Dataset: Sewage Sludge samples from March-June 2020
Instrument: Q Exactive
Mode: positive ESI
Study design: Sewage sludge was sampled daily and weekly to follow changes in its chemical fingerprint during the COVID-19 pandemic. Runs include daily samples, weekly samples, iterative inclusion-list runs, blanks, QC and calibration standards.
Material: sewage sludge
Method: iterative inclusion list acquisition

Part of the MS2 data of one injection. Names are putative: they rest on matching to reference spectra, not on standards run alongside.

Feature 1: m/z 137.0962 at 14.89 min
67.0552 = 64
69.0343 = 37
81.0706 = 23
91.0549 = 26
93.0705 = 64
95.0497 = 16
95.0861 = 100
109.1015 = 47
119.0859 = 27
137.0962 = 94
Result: The ion is C9H13O+. Confidence 1.00.
Annotated peaks: 137.0962 precursor | 119.0859 C9H11+ loss of H2O | 109.1015 C8H13+ loss of CO | 95.0861 C7H11+ loss of C2H2O | 95.0497 C6H7O+ loss of C3H6 | 93.0705 C7H9+ loss of C2H4O | 91.0549 C7H7+ loss of C2H6O | 81.0706 C6H9+ loss of C3H4O | 69.0343 C4H5O+ loss of C5H8 | 67.0552 C5H7+ loss of C4H6O

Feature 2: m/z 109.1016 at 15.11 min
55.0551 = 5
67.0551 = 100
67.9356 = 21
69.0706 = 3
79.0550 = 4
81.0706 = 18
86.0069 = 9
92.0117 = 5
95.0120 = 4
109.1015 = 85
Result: The ion is C8H13+. Confidence 1.00.
Annotated peaks: 109.1015 precursor | 81.0706 C6H9+ loss of C2H4 | 67.0551 C5H7+ loss of C3H6 | 55.0551 C4H7+ loss of C4H6

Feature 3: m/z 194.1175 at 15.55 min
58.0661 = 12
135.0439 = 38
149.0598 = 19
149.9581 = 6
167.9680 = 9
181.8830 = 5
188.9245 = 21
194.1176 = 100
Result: The ion is C11H16NO2+. Confidence 0.99.
Candidates for C11H15NO2 [M+H]+, with the chance of each: 3,4-Methylenedioxy-N-methylamphetamine (MDMA), CNC(C)Cc1ccc2c(c1)OCO2 (42%) | 1,3-Benzodioxolylbutanamine, CCC(N)Cc1ccc2c(c1)OCO2 (7%) | Lobivine, CN(C)CCc1ccc2c(c1)OCO2 (6%) | 3,4-Methylenedioxyphentermine, CC(C)(N)Cc1ccc2c(c1)OCO2 (4%) | something else (41%)
Annotated peaks: 194.1176 precursor | 149.0598 C9H9O2+ loss of C2H7N | 135.0439 C8H7O2+ loss of C3H9N | 58.0661 C3H8N+

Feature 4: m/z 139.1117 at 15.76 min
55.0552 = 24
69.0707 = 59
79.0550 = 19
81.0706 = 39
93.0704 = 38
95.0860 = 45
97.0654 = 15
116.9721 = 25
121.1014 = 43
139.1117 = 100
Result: The ion is C9H15O+. Confidence 1.00.
Annotated peaks: 139.1117 precursor | 121.1014 C9H13+ loss of H2O | 97.0654 C6H9O+ loss of C3H6 | 95.0860 C7H11+ loss of C2H4O | 93.0704 C7H9+ loss of C2H6O | 81.0706 C6H9+ loss of C3H6O | 79.0550 C6H7+ loss of C3H8O | 69.0707 C5H9+ loss of C4H6O | 55.0552 C4H7+ loss of C5H8O

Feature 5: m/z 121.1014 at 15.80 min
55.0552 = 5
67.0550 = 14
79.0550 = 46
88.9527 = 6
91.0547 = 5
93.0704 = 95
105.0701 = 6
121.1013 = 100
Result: The ion is C9H13+. Confidence 1.00.
Annotated peaks: 121.1013 precursor | 105.0701 C8H9+ loss of CH4 | 93.0704 C7H9+ loss of C2H4 | 91.0547 C7H7+ loss of C2H6 | 79.0550 C6H7+ loss of C3H6 | 67.0550 C5H7+ loss of C4H6 | 55.0552 C4H7+ loss of C5H6

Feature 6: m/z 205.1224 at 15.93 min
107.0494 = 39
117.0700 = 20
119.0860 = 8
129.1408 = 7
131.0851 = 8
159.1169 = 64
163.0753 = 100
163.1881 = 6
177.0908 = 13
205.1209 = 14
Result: 2-Hydroxyibuprofen, CC(C(=O)O)c1ccc(CC(C)(C)O)cc1; C13H18O3, [M+H-H2O]+. No standard was run. Class: Phenylpropanoic acids. Confidence 0.92.
Candidates for C13H18O3 [M+H-H2O]+, with the chance of each: 2-Hydroxyibuprofen, CC(C(=O)O)c1ccc(CC(C)(C)O)cc1 (92%) | 1-Hydroxyibuprofen, CC(C(=O)O)c1ccc(C(O)C(C)C)cc1 (3%) | something else (5%)
Annotated peaks: 205.1209 precursor | 177.0908 C11H13O2+ loss of C2H4 | 163.0753 C10H11O2+ loss of C3H6 | 159.1169 C12H15+ loss of CH2O2 | 131.0851 C10H11+ loss of C3H6O2 | 119.0860 C9H11+ loss of C4H6O2 | 117.0700 C9H9+ loss of C4H8O2 | 107.0494 C7H7O+ loss of C6H10O

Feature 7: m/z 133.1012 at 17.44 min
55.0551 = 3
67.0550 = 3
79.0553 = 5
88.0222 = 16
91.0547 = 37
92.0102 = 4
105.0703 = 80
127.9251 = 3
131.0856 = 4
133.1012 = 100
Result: The ion is C10H13+. Confidence 1.00.
Annotated peaks: 133.1012 precursor | 105.0703 C8H9+ loss of C2H4 | 91.0547 C7H7+ loss of C3H6 | 79.0553 C6H7+ loss of C4H6

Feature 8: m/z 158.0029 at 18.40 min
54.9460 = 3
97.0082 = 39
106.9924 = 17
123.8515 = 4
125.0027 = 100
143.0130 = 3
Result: Unassigned.

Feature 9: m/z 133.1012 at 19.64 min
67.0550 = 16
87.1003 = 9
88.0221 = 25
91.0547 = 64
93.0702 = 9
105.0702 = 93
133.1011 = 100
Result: The ion is C10H13+. Confidence 1.00.
Annotated peaks: 133.1011 precursor | 105.0702 C8H9+ loss of C2H4 | 93.0702 C7H9+ loss of C3H4 | 91.0547 C7H7+ loss of C3H6 | 67.0550 C5H7+ loss of C5H6

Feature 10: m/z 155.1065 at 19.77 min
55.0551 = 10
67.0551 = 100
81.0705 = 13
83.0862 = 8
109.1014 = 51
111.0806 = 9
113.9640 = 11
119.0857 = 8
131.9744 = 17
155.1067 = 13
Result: Likely formula C9H14O2 ([M+H]+, ion C9H15O2+). Confidence 0.91.
Annotated peaks: 155.1067 precursor | 119.0857 C9H11+ loss of 2 H2O | 111.0806 C7H11O+ loss of C2H4O | 109.1014 C8H13+ loss of CH2O2 | 83.0862 C6H11+ loss of C3H4O2 | 81.0705 C6H9+ loss of C3H6O2 | 67.0551 C5H7+ loss of C4H8O2 | 55.0551 C4H7+

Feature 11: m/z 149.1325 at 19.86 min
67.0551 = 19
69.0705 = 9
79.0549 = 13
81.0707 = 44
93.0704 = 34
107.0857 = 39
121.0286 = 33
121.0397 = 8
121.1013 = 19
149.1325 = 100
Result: The ion is C11H17+. Confidence 1.00.
Annotated peaks: 149.1325 precursor | 121.1013 C9H13+ loss of C2H4 | 107.0857 C8H11+ loss of C3H6 | 93.0704 C7H9+ loss of C4H8 | 81.0707 C6H9+ loss of C5H8 | 79.0549 C6H7+ loss of C5H10 | 69.0705 C5H9+ loss of C6H8 | 67.0551 C5H7+ loss of C6H10

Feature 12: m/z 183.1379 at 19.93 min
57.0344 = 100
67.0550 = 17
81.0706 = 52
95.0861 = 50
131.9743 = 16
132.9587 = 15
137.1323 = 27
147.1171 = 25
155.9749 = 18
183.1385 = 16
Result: The ion is C11H19O2+. Confidence 1.00.
Annotated peaks: 183.1385 precursor | 147.1171 C11H15+ loss of 2 H2O | 137.1323 C10H17+ loss of CH2O2 | 95.0861 C7H11+ loss of C4H8O2 | 81.0706 C6H9+ | 67.0550 C5H7+ | 57.0344 C3H5O+

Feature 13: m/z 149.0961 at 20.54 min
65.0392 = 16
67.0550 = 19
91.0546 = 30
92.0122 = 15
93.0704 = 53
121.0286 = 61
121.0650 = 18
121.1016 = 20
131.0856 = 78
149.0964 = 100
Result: The ion is C10H13O+. Confidence 1.00.
Annotated peaks: 149.0964 precursor | 131.0856 C10H11+ loss of H2O | 121.1016 C9H13+ loss of CO | 121.0650 C8H9O+ loss of C2H4 | 93.0704 C7H9+ loss of C3H4O | 91.0546 C7H7+ loss of C3H6O | 67.0550 C5H7+ loss of C5H6O | 65.0392 C5H5+ loss of C5H8O

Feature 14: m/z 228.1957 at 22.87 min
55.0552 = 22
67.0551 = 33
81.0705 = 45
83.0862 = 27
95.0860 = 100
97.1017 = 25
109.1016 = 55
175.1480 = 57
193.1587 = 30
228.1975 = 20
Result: The ion is C13H26NO2+. Class: Fatty Acyls. Confidence 1.00.
Annotated peaks: 228.1975 precursor | 193.1587 C13H21O+ loss of H2O + NH3 | 175.1480 C13H19+ loss of 2 H2O + NH3 | 109.1016 C8H13+ | 97.1017 C7H13+ | 95.0860 C7H11+ | 83.0862 C6H11+ | 81.0705 C6H9+ | 67.0551 C5H7+ | 55.0552 C4H7+

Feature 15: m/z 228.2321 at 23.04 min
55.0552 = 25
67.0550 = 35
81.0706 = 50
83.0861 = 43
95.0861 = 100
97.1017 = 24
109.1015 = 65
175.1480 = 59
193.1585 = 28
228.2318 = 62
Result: The ion is C14H30NO+. Confidence 0.97.
Annotated peaks: 228.2318 precursor | 109.1015 C8H13+ | 97.1017 C7H13+ | 95.0861 C7H11+ | 83.0861 C6H11+ | 81.0706 C6H9+ | 67.0550 C5H7+ | 55.0552 C4H7+

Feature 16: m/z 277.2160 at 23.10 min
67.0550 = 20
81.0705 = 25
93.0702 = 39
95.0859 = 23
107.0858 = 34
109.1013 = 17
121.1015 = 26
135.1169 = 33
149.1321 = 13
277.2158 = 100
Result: The ion is C18H29O2+. Class: Fatty Acyls. Confidence 1.00.
Annotated peaks: 277.2158 precursor | 149.1321 C11H17+ | 135.1169 C10H15+ | 121.1015 C9H13+ | 109.1013 C8H13+ | 107.0858 C8H11+ | 95.0859 C7H11+ | 93.0702 C7H9+ | 81.0705 C6H9+ | 67.0550 C5H7+

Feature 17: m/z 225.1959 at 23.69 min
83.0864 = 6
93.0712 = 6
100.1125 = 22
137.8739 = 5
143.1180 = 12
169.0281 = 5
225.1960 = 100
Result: Dicyclohexylurea, O=C(NC1CCCCC1)NC1CCCCC1; C13H24N2O, [M+H]+. No standard was run. Class: Organic carbonic acids and derivatives. Confidence 0.94.
Candidates for C13H24N2O [M+H]+, with the chance of each: Dicyclohexylurea, O=C(NC1CCCCC1)NC1CCCCC1 (94%) | something else (6%)
Annotated peaks: 225.1960 precursor | 143.1180 C7H15N2O+ from *NC(=O)NC1CCCCC1 | 100.1125 C6H14N+ from *NC1CCCCC1 | 83.0864 C6H11+ from *C1CCCCC1

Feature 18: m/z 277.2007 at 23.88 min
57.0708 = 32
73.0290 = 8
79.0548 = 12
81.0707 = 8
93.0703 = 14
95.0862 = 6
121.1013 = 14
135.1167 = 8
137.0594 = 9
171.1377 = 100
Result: Likely formula C14H28O5 ([M+H]+, ion C14H29O5+). Class: Fatty Acyls. Confidence 0.98.
Annotated peaks: 171.1377 C10H19O2+ | 137.0594 C8H9O2+ | 135.1167 C10H15+ | 121.1013 C9H13+ | 95.0862 C7H11+ | 93.0703 C7H9+ | 81.0707 C6H9+ | 79.0548 C6H7+ | 73.0290 C3H5O2+ | 57.0708 C4H9+

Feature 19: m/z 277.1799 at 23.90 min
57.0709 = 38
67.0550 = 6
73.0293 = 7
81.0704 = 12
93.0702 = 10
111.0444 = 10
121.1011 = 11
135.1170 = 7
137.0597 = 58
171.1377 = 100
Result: The ion is C17H25O3+. Confidence 0.99.
Annotated peaks: 171.1377 C10H19O2+ | 137.0597 C8H9O2+ | 135.1170 C10H15+ | 121.1011 C9H13+ | 111.0444 C6H7O2+ | 93.0702 C7H9+ | 81.0704 C6H9+ | 73.0293 C3H5O2+ | 67.0550 C5H7+ | 57.0709 C4H9+

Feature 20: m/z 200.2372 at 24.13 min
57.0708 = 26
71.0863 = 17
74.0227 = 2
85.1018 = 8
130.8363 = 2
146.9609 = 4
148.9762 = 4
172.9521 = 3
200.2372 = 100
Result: The ion is C13H30N+. Class: Organonitrogen compounds. Confidence 1.00.
Annotated peaks: 200.2372 precursor | 85.1018 C6H13+ | 71.0863 C5H11+ | 57.0708 C4H9+

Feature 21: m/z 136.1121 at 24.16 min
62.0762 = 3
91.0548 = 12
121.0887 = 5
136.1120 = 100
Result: The ion is C9H14N+. Confidence 1.00.
Annotated peaks: 136.1120 precursor | 121.0887 C8H11N+• | 91.0548 C7H7+ loss of C2H7N

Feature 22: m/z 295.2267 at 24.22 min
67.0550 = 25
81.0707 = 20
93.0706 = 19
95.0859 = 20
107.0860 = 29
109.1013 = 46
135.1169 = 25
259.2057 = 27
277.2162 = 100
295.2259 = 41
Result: The ion is C18H31O3+. Class: Fatty Acyls. Confidence 1.00.
Annotated peaks: 295.2259 precursor | 277.2162 C18H29O2+ loss of H2O | 259.2057 C18H27O+ loss of 2 H2O | 135.1169 C10H15+ | 109.1013 C8H13+ | 107.0860 C8H11+ | 95.0859 C7H11+ | 93.0706 C7H9+ | 81.0707 C6H9+ | 67.0550 C5H7+

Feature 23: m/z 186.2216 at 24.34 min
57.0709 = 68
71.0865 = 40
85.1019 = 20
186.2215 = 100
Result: The ion is C12H28N+. Class: Organonitrogen compounds. Confidence 1.00.
Annotated peaks: 186.2215 precursor | 85.1019 C6H13+ | 71.0865 C5H11+ | 57.0709 C4H9+

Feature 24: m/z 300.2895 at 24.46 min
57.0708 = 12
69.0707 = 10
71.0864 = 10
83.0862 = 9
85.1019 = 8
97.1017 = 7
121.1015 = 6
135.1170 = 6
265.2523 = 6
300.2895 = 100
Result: The ion is C18H38NO2+. Class: Fatty Acyls. Confidence 1.00.
Annotated peaks: 300.2895 precursor | 135.1170 C10H15+ | 121.1015 C9H13+ | 97.1017 C7H13+ | 85.1019 C6H13+ | 83.0862 C6H11+ | 71.0864 C5H11+ | 69.0707 C5H9+ | 57.0708 C4H9+

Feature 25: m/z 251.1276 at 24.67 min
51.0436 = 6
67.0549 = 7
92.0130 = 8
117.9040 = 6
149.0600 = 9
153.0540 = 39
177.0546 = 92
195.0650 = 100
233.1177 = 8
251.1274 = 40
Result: Likely formula C14H18O4 ([M+H]+, ion C14H19O4+). Confidence 0.98.
Annotated peaks: 251.1274 precursor | 233.1177 C14H17O3+ loss of H2O | 195.0650 C10H11O4+ loss of C4H8 | 177.0546 C10H9O3+ loss of C4H10O | 149.0600 C9H9O2+ | 67.0549 C5H7+

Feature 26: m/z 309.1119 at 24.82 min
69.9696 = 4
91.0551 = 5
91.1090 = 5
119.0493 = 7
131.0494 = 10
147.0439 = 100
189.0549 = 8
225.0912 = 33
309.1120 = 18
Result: C19H16O4, seen as [M+H]+. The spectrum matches Bisdemethoxycurcumin, C(=Cc1ccc(O)cc1)C(=O)CC(=O)C=Cc1ccc(O)cc1 (MSI level 2). The isomer 5-hydroxy-1,7-bis(4-hydroxyphenyl)hepta-1,4,6-trien-3-one (O=C(C=Cc1ccc(O)cc1)C=C(O)C=Cc1ccc(O)cc1) fits about as well. Compound class: Diarylheptanoids.
Annotated peaks: 309.1120 precursor | 225.0912 C15H13O2+ loss of C4H4O2 | 189.0549 C11H9O3+ | 147.0439 C9H7O2+ | 131.0494 C9H7O+ | 119.0493 C8H7O+ | 91.0551 C7H7+

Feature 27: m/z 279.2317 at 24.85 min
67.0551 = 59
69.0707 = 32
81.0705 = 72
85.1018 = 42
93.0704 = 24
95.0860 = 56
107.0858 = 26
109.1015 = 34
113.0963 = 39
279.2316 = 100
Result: The ion is C18H31O2+. Class: Fatty Acyls. Confidence 1.00.
Annotated peaks: 279.2316 precursor | 113.0963 C7H13O+ | 109.1015 C8H13+ | 107.0858 C8H11+ | 95.0860 C7H11+ | 93.0704 C7H9+ | 85.1018 C6H13+ | 81.0705 C6H9+ | 69.0707 C5H9+ | 67.0551 C5H7+

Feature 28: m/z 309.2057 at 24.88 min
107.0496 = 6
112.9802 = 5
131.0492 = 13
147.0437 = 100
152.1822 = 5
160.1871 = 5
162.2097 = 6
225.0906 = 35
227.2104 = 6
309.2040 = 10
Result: The ion is C18H29O4+. Another ion of the same compound would help confirm this. Confidence 0.92.
Annotated peaks: 309.2040 precursor | 147.0437 C9H7O2+ | 131.0492 C9H7O+ | 107.0496 C7H7O+

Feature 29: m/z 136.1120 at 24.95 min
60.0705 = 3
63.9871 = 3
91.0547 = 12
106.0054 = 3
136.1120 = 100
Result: The ion is C9H14N+. Confidence 1.00.
Annotated peaks: 136.1120 precursor | 91.0547 C7H7+ loss of C2H7N

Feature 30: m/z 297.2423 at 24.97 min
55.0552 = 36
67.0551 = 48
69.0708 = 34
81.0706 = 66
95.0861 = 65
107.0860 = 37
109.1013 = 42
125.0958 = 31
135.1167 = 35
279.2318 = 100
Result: The ion is C18H33O3+. Confidence 1.00.
Annotated peaks: 279.2318 C18H31O2+ loss of H2O | 135.1167 C10H15+ | 125.0958 C8H13O+ | 109.1013 C8H13+ | 107.0860 C8H11+ | 95.0861 C7H11+ | 81.0706 C6H9+ | 69.0708 C5H9+ | 67.0551 C5H7+ | 55.0552 C4H7+

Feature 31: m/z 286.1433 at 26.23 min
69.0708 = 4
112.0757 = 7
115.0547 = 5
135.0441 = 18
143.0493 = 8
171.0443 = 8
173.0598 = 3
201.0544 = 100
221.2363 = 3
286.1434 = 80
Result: Putatively Piperine (C17H19NO3, [M+H]+): C1CCCCN1C(=O)C=CC=Cc1ccc2c(c1)OCO2 No standard was run, so an isomer is possible. Class: Alkaloids and derivatives.
Annotated peaks: 286.1434 precursor | 201.0544 C12H9O3+ from *C(=O)C=CC=Cc1ccc2c(c1)OCO2 | 173.0598 C11H9O2+ from *C=CC=Cc1ccc2c(c1)OCO2 | 171.0443 C11H7O2+ | 143.0493 C10H7O+ | 135.0441 C8H7O2+ | 115.0547 C9H7+ | 112.0757 C6H10NO+ from *C(=O)N1CCCCC1 | 69.0708 C5H9+

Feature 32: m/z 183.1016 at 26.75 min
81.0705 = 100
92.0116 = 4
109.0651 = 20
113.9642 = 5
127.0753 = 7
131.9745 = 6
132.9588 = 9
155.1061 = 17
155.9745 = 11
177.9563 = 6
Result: The ion is C10H15O3+. Confidence 1.00.
Annotated peaks: 155.1061 C9H15O2+ loss of CO | 127.0753 C7H11O2+ loss of C3H4O | 109.0651 C7H9O+ loss of C3H6O2 | 81.0705 C6H9+

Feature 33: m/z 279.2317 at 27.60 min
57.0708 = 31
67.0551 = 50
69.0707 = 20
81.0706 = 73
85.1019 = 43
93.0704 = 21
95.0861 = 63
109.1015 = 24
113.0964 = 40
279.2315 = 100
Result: The ion is C18H31O2+. Class: Fatty Acyls. Confidence 1.00.
Annotated peaks: 279.2315 precursor | 113.0964 C7H13O+ | 109.1015 C8H13+ | 95.0861 C7H11+ | 93.0704 C7H9+ | 85.1019 C6H13+ | 81.0706 C6H9+ | 69.0707 C5H9+ | 67.0551 C5H7+ | 57.0708 C4H9+

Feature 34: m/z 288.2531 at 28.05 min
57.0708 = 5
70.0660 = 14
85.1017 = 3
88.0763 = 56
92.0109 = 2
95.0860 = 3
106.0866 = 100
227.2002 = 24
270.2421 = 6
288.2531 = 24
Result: [M+H]+, C16H33NO3, CCCCCCCCCCCC(=O)N(CCO)CCO, Lauryl diethanolamide [level 2] Chain isomers are possible. Compound class: Lipids and lipid-like molecules > Fatty Acyls.
Annotated peaks: 288.2531 precursor | 106.0866 C4H12NO2+ | 95.0860 C7H11+ | 88.0763 C4H10NO+ | 85.1017 C6H13+ | 70.0660 C4H8N+ | 57.0708 C4H9+

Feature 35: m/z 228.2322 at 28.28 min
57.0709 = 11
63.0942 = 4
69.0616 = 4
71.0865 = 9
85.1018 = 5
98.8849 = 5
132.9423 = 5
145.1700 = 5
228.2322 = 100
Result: The ion is C14H30NO+. Confidence 0.96.
Annotated peaks: 228.2322 precursor | 85.1018 C6H13+ | 71.0865 C5H11+ | 57.0709 C4H9+

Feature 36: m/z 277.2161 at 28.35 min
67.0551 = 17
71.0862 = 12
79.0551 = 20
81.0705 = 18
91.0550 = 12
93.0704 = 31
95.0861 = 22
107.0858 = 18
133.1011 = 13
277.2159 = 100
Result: The ion is C18H29O2+. Confidence 1.00.
Annotated peaks: 277.2159 precursor | 133.1011 C10H13+ | 107.0858 C8H11+ | 95.0861 C7H11+ | 93.0704 C7H9+ | 91.0550 C7H7+ | 81.0705 C6H9+ | 79.0551 C6H7+ | 71.0862 C5H11+ | 67.0551 C5H7+

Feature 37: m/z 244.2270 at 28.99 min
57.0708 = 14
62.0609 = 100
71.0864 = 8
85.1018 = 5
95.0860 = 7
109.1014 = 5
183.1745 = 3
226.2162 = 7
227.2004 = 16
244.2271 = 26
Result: N-lauroylethanolamine, CCCCCCCCCCCC(=O)NCCO or a close isomer (C14H29NO2, [M+H]+). Class: Organonitrogen compounds. Confidence 0.93.
Candidates for C14H29NO2 [M+H]+, with the chance of each: N-lauroylethanolamine, CCCCCCCCCCCC(=O)NCCO (93%) | something else (7%)
Annotated peaks: 244.2271 precursor | 227.2004 C14H27O2+ loss of NH3 | 109.1014 C8H13+ | 95.0860 C7H11+ | 85.1018 C6H13+ | 71.0864 C5H11+ | 62.0609 C2H8NO+ | 57.0708 C4H9+

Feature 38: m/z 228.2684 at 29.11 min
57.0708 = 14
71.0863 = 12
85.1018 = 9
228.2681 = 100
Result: The ion is C15H34N+. Class: Organonitrogen compounds. Confidence 1.00.
Annotated peaks: 228.2681 precursor | 85.1018 C6H13+ | 71.0863 C5H11+ | 57.0708 C4H9+
